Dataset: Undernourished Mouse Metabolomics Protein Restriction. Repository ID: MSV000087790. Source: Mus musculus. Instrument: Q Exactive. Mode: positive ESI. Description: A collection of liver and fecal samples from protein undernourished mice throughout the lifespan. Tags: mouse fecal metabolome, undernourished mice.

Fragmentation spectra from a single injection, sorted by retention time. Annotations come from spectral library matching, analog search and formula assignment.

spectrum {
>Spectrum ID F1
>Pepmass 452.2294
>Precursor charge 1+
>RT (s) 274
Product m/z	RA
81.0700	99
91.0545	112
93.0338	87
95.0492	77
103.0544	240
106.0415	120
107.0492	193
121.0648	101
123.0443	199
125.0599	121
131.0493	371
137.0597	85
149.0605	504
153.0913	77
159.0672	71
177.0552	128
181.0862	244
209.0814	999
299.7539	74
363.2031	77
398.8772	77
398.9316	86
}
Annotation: C23H34NO8+; most likely C23H30O8 as [M+NH4]+. No structure assigned. Confidence 0.96.
Fragment ions: 363.2031: C17H31O8+ (loss of C6H3N); 209.0814: C11H13O4+; 181.0862: C10H13O3+; 177.0552: C10H9O3+; 153.0913: C9H13O2+; 149.0605: C9H9O2+; 137.0597: C8H9O2+; 131.0493: C9H7O+; 125.0599: C7H9O2+; 123.0443: C7H7O2+; 121.0648: C8H9O+; 107.0492: C7H7O+; 106.0415: C7H6O+•; 103.0544: C8H7+; 95.0492: C6H7O+; 93.0338: C6H5O+; 91.0545: C7H7+; 81.0700: C6H9+
Structure candidates for C23H30O8 [M+NH4]+, most likely first: 19% Myristicanol A, COc1cc(C(O)C(C)Oc2c(OC)cc(C=CCO)cc2OC)cc(OC)c1OC; 13% COc1cc(C(OC)C(C)Oc2c(OC)cc(C=CCO)cc2OC)cc(OC)c1O (in silico); 4% COCC=Cc1cc(OC)c(OC(CO)C(OC)c2cc(O)cc(OC)c2)c(OC)c1; 64% something else

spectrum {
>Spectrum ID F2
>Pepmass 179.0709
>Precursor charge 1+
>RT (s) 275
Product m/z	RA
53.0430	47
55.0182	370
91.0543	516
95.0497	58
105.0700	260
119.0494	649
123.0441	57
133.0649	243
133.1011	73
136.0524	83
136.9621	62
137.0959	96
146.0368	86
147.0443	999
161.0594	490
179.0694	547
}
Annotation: Neutral formula C10H10O3 ([M+H]+); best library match Coniferyl aldehyde, SMILES COc1cc(C=CC=O)ccc1O. Belongs to Benzenoids / Phenols.
Fragment ions: 179.0694: C10H11O3+ precursor; 161.0594: C10H9O2+ (loss of H2O); 147.0443: C9H7O2+ coumaroyl acylium; 133.0649: C9H9O+ (loss of CH2O2); 123.0441: C7H7O2+ (loss of C3H4O); 119.0494: C8H7O+ (loss of C2H4O2); 105.0700: C8H9+ (loss of C2H2O3); 95.0497: C6H7O+ (loss of C4H4O2); 91.0543: C7H7+ benzyl/tropylium; 55.0182: C3H3O+ (loss of C7H8O2)

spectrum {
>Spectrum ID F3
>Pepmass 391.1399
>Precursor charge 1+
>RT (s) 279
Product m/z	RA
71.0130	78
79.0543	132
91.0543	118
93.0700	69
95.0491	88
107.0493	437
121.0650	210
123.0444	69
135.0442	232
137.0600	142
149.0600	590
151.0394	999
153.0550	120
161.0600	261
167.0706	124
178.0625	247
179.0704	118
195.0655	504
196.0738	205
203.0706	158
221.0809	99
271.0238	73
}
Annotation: C20H23O8+; most likely C20H22O8 as [M+H]+. No structure assigned. Confidence 0.80.
Fragment ions: 221.0809: C12H13O4+ (loss of C8H10O4); 203.0706: C12H11O3+ (loss of C8H12O5); 196.0738: C10H12O4+•; 195.0655: C10H11O4+ (loss of C10H12O4); 179.0704: C10H11O3+; 178.0625: C10H10O3+•; 167.0706: C9H11O3+; 161.0600: C10H9O2+; 153.0550: C8H9O3+; 151.0394: C8H7O3+; 149.0600: C9H9O2+; 137.0600: C8H9O2+; 135.0442: C8H7O2+; 123.0444: C7H7O2+; 121.0650: C8H9O+; 107.0493: C7H7O+; 95.0491: C6H7O+; 93.0700: C7H9+; 91.0543: C7H7+; 79.0543: C6H7+; 71.0130: C3H3O2+

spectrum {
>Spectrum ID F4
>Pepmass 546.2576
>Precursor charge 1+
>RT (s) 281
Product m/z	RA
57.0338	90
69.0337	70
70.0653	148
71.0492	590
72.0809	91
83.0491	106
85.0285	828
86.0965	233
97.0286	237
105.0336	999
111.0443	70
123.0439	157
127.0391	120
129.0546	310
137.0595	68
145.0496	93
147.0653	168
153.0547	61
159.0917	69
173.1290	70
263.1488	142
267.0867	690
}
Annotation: Ion formula C25H40NO12+; adduct and structure open. Confidence 0.95.
Fragment ions: 267.0867: C13H15O6+; 263.1488: C12H23O6+; 153.0547: C8H9O3+; 147.0653: C6H11O4+; 145.0496: C6H9O4+; 137.0595: C8H9O2+; 129.0546: C6H9O3+; 127.0391: C6H7O3+; 123.0439: C7H7O2+; 111.0443: C6H7O2+; 105.0336: C7H5O+; 97.0286: C5H5O2+; 85.0285: C4H5O2+; 83.0491: C5H7O+; 71.0492: C4H7O+; 69.0337: C4H5O+; 57.0338: C3H5O+

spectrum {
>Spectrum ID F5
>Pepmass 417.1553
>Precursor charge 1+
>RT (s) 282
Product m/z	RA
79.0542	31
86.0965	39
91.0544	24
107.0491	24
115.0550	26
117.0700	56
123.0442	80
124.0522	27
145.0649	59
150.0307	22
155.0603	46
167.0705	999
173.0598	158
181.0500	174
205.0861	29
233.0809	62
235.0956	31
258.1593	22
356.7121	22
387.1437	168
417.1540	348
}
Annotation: Ion formula C22H25O8+; adduct and structure open. Class: Furanoid lignans. Confidence 0.99.
Fragment ions: 417.1540: C22H25O8+ precursor; 387.1437: C21H23O7+ (loss of CH2O); 233.0809: C13H13O4+ (loss of C9H12O4); 181.0500: C9H9O4+; 173.0598: C11H9O2+; 167.0705: C9H11O3+; 145.0649: C10H9O+; 123.0442: C7H7O2+; 117.0700: C9H9+
Structure candidates for C22H26O9 [M+H-H2O]+, most likely first: 34% Ciwujiatone, COc1cc(C(=O)C2COC(c3cc(OC)c(O)c(OC)c3)C2CO)cc(OC)c1O; 66% something else

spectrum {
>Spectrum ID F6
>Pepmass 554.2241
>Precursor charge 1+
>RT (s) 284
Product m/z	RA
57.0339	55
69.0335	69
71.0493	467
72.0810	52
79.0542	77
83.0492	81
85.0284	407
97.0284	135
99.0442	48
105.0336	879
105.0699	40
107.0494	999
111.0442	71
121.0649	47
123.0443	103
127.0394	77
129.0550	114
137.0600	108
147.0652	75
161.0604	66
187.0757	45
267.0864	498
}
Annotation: C26H36NO12+; most likely C26H32O12 as [M+NH4]+. No structure assigned. Class: Organooxygen compounds. Confidence 1.00.
Fragment ions: 267.0864: C13H15O6+; 187.0757: C12H11O2+; 161.0604: C10H9O2+; 147.0652: C6H11O4+; 137.0600: C8H9O2+; 129.0550: C6H9O3+; 127.0394: C6H7O3+; 123.0443: C7H7O2+; 121.0649: C8H9O+; 111.0442: C6H7O2+; 107.0494: C7H7O+; 105.0336: C7H5O+; 99.0442: C5H7O2+; 97.0284: C5H5O2+; 85.0284: C4H5O2+; 83.0492: C5H7O+; 79.0542: C6H7+; 71.0493: C4H7O+; 69.0335: C4H5O+; 57.0339: C3H5O+

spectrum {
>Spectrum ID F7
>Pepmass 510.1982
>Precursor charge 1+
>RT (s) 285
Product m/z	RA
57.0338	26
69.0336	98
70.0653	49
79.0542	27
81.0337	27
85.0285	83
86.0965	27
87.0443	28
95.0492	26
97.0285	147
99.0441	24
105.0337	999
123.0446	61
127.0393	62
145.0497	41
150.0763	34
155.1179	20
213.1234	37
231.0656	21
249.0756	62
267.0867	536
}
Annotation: C24H32NO11+; most likely C24H28O11 as [M+NH4]+. No structure assigned. Confidence 0.97.
Fragment ions: 267.0867: C13H15O6+; 249.0756: C13H13O5+; 145.0497: C6H9O4+; 127.0393: C6H7O3+; 123.0446: C7H7O2+; 105.0337: C7H5O+; 97.0285: C5H5O2+; 85.0285: C4H5O2+; 69.0336: C4H5O+

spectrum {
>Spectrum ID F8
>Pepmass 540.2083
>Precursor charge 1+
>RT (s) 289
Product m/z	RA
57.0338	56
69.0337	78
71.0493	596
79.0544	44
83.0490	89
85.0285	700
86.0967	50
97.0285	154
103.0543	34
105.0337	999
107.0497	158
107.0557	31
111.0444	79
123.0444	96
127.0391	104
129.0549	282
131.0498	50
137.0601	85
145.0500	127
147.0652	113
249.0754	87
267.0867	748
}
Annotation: C25H34NO12+; most likely C25H30O12 as [M+NH4]+. No structure assigned. Class: Organooxygen compounds. Confidence 1.00.
Fragment ions: 267.0867: C13H15O6+; 249.0754: C13H13O5+; 147.0652: C6H11O4+; 145.0500: C6H9O4+; 137.0601: C8H9O2+; 131.0498: C9H7O+; 129.0549: C6H9O3+; 127.0391: C6H7O3+; 123.0444: C7H7O2+; 111.0444: C6H7O2+; 107.0497: C7H7O+; 105.0337: C7H5O+; 97.0285: C5H5O2+; 85.0285: C4H5O2+; 83.0490: C5H7O+; 79.0544: C6H7+; 71.0493: C4H7O+; 69.0337: C4H5O+; 57.0338: C3H5O+

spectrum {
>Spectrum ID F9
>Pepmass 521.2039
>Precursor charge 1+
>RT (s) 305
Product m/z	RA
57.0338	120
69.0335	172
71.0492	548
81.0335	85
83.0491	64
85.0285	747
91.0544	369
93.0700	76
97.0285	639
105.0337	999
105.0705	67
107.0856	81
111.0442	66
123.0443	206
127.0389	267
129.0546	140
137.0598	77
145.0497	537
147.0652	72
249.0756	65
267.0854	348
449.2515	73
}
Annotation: C26H33O11+; most likely C26H32O11 as [M+H]+. No structure assigned. Confidence 0.94.
Fragment ions: 267.0854: C13H15O6+; 249.0756: C13H13O5+; 147.0652: C6H11O4+; 145.0497: C6H9O4+; 137.0598: C8H9O2+; 129.0546: C6H9O3+; 127.0389: C6H7O3+; 123.0443: C7H7O2+; 111.0442: C6H7O2+; 107.0856: C8H11+; 105.0705: C8H9+; 105.0337: C7H5O+; 97.0285: C5H5O2+; 93.0700: C7H9+; 91.0544: C7H7+; 85.0285: C4H5O2+; 83.0491: C5H7O+; 81.0335: C5H5O+; 71.0492: C4H7O+; 69.0335: C4H5O+; 57.0338: C3H5O+

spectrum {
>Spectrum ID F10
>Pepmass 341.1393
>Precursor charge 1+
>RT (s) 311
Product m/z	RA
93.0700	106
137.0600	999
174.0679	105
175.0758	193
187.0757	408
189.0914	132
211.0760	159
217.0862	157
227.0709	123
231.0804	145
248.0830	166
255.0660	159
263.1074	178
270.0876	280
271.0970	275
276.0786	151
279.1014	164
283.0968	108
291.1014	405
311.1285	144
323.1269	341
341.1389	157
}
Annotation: Ion formula C20H21O5+; adduct and structure open. Confidence 1.00.
Fragment ions: 341.1389: C20H21O5+ precursor; 323.1269: C20H19O4+ (loss of H2O); 311.1285: C19H19O4+ (loss of CH2O); 291.1014: C19H15O3+ (loss of CH6O2); 283.0968: C17H15O4+ (loss of C3H6O); 279.1014: C18H15O3+ (loss of C2H6O2); 276.0786: C18H12O3+•; 271.0970: C16H15O4+ (loss of C4H6O); 263.1074: C18H15O2+ (loss of C2H6O3); 255.0660: C15H11O4+ (loss of C5H10O); 248.0830: C17H12O2+•; 231.0804: C17H11O+ (loss of C3H10O4); 227.0709: C14H11O3+ (loss of C6H10O2); 217.0862: C13H13O3+ (loss of C7H8O2); 211.0760: C14H11O2+ (loss of C6H10O3); 189.0914: C12H13O2+ (loss of C8H8O3); 187.0757: C12H11O2+ (loss of C8H10O3); 175.0758: C11H11O2+ (loss of C9H10O3); 174.0679: C11H10O2+•; 137.0600: C8H9O2+; 93.0700: C7H9+

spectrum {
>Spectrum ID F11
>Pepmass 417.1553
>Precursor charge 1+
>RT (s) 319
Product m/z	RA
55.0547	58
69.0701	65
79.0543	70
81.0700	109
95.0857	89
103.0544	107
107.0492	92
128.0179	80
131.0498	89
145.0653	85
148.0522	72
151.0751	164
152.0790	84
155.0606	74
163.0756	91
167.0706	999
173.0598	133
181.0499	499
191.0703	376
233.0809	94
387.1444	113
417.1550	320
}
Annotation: Ion formula C22H25O8+; adduct and structure open. Confidence 0.97.
Fragment ions: 417.1550: C22H25O8+ precursor; 387.1444: C21H23O7+ (loss of CH2O); 233.0809: C13H13O4+ (loss of C9H12O4); 191.0703: C11H11O3+; 181.0499: C9H9O4+; 173.0598: C11H9O2+; 167.0706: C9H11O3+; 163.0756: C10H11O2+; 151.0751: C9H11O2+; 145.0653: C10H9O+; 131.0498: C9H7O+; 107.0492: C7H7O+; 103.0544: C8H7+; 95.0857: C7H11+; 81.0700: C6H9+; 79.0543: C6H7+; 69.0701: C5H9+; 55.0547: C4H7+

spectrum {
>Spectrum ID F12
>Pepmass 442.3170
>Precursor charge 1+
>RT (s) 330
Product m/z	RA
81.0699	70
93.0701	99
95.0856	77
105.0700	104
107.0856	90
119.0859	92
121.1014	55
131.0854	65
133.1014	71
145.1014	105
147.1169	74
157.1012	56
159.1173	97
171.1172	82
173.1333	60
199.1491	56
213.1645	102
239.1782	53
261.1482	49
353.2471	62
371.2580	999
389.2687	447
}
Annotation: Ion formula C24H44NO6+; adduct and structure open. Class: Steroids and steroid derivatives. Confidence 1.00.
Fragment ions: 389.2687: C24H37O4+ (loss of 2 H2O + NH3); 371.2580: C24H35O3+ (loss of H9NO3); 353.2471: C24H33O2+ (loss of H11NO4); 213.1645: C16H21+; 199.1491: C15H19+; 173.1333: C13H17+; 171.1172: C13H15+; 159.1173: C12H15+; 157.1012: C12H13+; 147.1169: C11H15+; 145.1014: C11H13+; 133.1014: C10H13+; 131.0854: C10H11+; 121.1014: C9H13+; 119.0859: C9H11+; 107.0856: C8H11+; 105.0700: C8H9+; 95.0856: C7H11+; 93.0701: C7H9+; 81.0699: C6H9+

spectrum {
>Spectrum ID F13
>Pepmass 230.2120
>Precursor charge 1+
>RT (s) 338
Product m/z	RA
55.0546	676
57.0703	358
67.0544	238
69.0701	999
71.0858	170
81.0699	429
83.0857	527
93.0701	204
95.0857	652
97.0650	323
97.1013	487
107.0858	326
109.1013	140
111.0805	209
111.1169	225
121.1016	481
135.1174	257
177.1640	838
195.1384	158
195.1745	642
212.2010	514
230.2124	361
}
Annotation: Level 3: related to the [M+H]+ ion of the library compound, CCCC(C)CC(CN)CC(=O)O, with +C3H6 (+42.0470 Da). 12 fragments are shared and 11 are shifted. So [M+H]+ of C13H27NO2. The link is tentative.
Fragment ions: 230.2124: C13H28NO2+ precursor; 212.2010: C13H26NO+ (loss of H2O); 195.1745: C13H23O+ (loss of H2O + NH3); 177.1640: C13H21+ (loss of 2 H2O + NH3); 135.1174: C10H15+ (loss of C3H13NO2); 121.1016: C9H13+ (loss of C4H15NO2); 111.1169: C8H15+ (loss of C5H13NO2); 111.0805: C7H11O+ (loss of C6H17NO); 109.1013: C8H13+ (loss of C5H15NO2); 107.0858: C8H11+ (loss of C5H17NO2); 97.1013: C7H13+ (loss of C6H15NO2); 97.0650: C6H9O+ (loss of C7H19NO); 95.0857: C7H11+ (loss of C6H17NO2); 93.0701: C7H9+ (loss of C6H19NO2); 83.0857: C6H11+ (loss of C7H17NO2); 81.0699: C6H9+ (loss of C7H19NO2); 71.0858: C5H11+ (loss of C8H17NO2); 69.0701: C5H9+ (loss of C8H19NO2); 67.0544: C5H7+ (loss of C8H21NO2); 57.0703: C4H9+ (loss of C9H19NO2); 55.0546: C4H7+ (loss of C9H21NO2)

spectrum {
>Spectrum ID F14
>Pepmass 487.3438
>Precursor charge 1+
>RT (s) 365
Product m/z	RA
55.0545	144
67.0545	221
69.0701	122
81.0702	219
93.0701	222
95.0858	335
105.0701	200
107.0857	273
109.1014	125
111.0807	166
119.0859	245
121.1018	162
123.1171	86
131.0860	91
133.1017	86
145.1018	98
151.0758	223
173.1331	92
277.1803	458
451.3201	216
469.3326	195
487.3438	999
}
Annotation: Ion formula C30H47O5+; adduct and structure open. Confidence 1.00.
Fragment ions: 487.3438: C30H47O5+ precursor; 469.3326: C30H45O4+ (loss of H2O); 451.3201: C30H43O3+ (loss of 2 H2O); 277.1803: C17H25O3+; 173.1331: C13H17+; 151.0758: C9H11O2+; 145.1018: C11H13+; 133.1017: C10H13+; 131.0860: C10H11+; 123.1171: C9H15+; 121.1018: C9H13+; 119.0859: C9H11+; 111.0807: C7H11O+; 109.1014: C8H13+; 107.0857: C8H11+; 105.0701: C8H9+; 95.0858: C7H11+; 93.0701: C7H9+; 81.0702: C6H9+; 69.0701: C5H9+; 67.0545: C5H7+; 55.0545: C4H7+

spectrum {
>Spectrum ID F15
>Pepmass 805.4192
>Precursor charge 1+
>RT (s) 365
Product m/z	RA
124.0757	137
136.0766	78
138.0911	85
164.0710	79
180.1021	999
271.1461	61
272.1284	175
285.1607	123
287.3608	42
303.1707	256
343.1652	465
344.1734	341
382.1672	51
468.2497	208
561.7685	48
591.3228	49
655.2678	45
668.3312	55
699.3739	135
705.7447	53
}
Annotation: Unknown.

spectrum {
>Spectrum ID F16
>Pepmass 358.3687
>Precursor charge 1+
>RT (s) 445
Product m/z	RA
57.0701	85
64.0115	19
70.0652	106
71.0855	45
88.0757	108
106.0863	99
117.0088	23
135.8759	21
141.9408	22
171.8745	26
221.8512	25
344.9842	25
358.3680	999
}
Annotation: Ion formula C22H48NO2+; adduct and structure open. Confidence 1.00.
Fragment ions: 358.3680: C22H48NO2+ precursor; 71.0855: C5H11+; 57.0701: C4H9+

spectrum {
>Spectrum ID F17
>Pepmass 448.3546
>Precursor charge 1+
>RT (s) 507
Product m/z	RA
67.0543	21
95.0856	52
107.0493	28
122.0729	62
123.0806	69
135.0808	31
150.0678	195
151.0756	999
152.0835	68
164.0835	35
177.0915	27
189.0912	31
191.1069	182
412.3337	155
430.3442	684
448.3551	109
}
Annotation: Formula only (level 4): C26H45N3O3, [M+H]+.
Fragment ions: 448.3551: C26H46N3O3+ precursor; 430.3442: C26H44N3O2+ (loss of H2O); 412.3337: C26H42N3O+ (loss of 2 H2O); 191.1069: C12H15O2+; 151.0756: C9H11O2+; 150.0678: C9H10O2+•; 123.0806: C8H11O+; 95.0856: C7H11+

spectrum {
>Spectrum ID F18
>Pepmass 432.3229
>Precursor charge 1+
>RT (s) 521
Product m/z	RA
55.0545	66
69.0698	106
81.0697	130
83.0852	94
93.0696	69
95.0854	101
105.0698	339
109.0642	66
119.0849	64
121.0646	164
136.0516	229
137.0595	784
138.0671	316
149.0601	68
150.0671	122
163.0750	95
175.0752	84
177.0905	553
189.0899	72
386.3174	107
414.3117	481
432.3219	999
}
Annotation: C25H42N3O3+ fits the precursor and fragments; [M+H]+ of C25H41N3O3. Structure not assigned.
Fragment ions: 432.3219: C25H42N3O3+ precursor; 414.3117: C25H40N3O2+ (loss of H2O); 386.3174: C24H40N3O+ (loss of CH2O2); 177.0905: C11H13O2+; 175.0752: C11H11O2+; 163.0750: C10H11O2+; 150.0671: C7H8N3O+; 149.0601: C9H9O2+; 138.0671: C6H8N3O+; 137.0595: C8H9O2+; 136.0516: C6H6N3O+; 121.0646: C8H9O+; 119.0849: C9H11+; 109.0642: C7H9O+; 105.0698: C8H9+; 95.0854: C7H11+; 93.0696: C7H9+; 83.0852: C6H11+; 81.0697: C6H9+; 69.0698: C5H9+; 55.0545: C4H7+
